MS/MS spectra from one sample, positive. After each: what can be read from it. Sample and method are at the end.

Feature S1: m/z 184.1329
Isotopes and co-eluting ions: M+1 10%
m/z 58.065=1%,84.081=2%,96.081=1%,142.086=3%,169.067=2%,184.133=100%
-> Ion formula C10H18NO2+; adduct and structure open. Elutes at 365 s. Energy setting: 50.
Assigned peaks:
- 58.065 C3H8N+ (loss of C7H10O2)
- 84.081 C5H10N+ (loss of C5H8O2)
- 96.081 C6H10N+ (loss of C4H8O2)
- 142.086 C7H12NO2+ (loss of C3H6)
- 184.133 C10H18NO2+ precursor

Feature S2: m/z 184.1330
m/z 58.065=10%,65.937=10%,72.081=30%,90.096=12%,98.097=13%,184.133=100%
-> Ion formula C10H18NO2+; adduct and structure open. Elutes at 421 s. Energy setting: 50.
Assigned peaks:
- 58.065 C3H8N+ (loss of C7H10O2)
- 72.081 C4H10N+ (loss of C6H8O2)
- 98.097 C6H12N+ (loss of C4H6O2)
- 184.133 C10H18NO2+ precursor

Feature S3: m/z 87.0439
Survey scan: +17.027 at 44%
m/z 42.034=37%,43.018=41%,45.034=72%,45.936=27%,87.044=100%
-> Ion formula C4H7O2+; adduct and structure open. Elutes at 389 s. Energy setting: 50.
Assigned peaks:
- 43.018 C2H3O+ (loss of C2H4O)
- 45.034 C2H5O+ (loss of C2H2O)
- 87.044 C4H7O2+ precursor

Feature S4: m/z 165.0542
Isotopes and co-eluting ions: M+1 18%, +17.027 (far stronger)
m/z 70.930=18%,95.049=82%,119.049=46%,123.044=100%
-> Ion formula C9H9O3+; adduct and structure open. Elutes at 452 s. Energy setting: 50.
Assigned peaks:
- 95.049 C6H7O+ (loss of C3H2O2)
- 119.049 C8H7O+ (loss of CH2O2)
- 123.044 C7H7O2+ (loss of C2H2O)

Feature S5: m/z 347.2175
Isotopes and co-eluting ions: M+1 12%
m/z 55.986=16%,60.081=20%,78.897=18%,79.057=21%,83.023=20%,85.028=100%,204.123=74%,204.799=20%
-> Ion formula C16H31N2O6+; adduct and structure open. Elutes at 327 s. Energy setting: 50.
Assigned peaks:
- 60.081 C3H10N+
- 83.023 C3H3N2O+
- 85.028 C4H5O2+
- 204.123 C9H18NO4+ (loss of C7H13NO2)

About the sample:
Species: Homo sapiens (uninfected)
MS platform: Thermo Orbitrap Exploris 240
Run details: health: uninfected; time: 12 h; dose: 41 µM; material: red blood cells; chromatography: HILIC; Atlantis Premier BEH Z-HILIC (100 x 2.1mm, 1.7um)
Project: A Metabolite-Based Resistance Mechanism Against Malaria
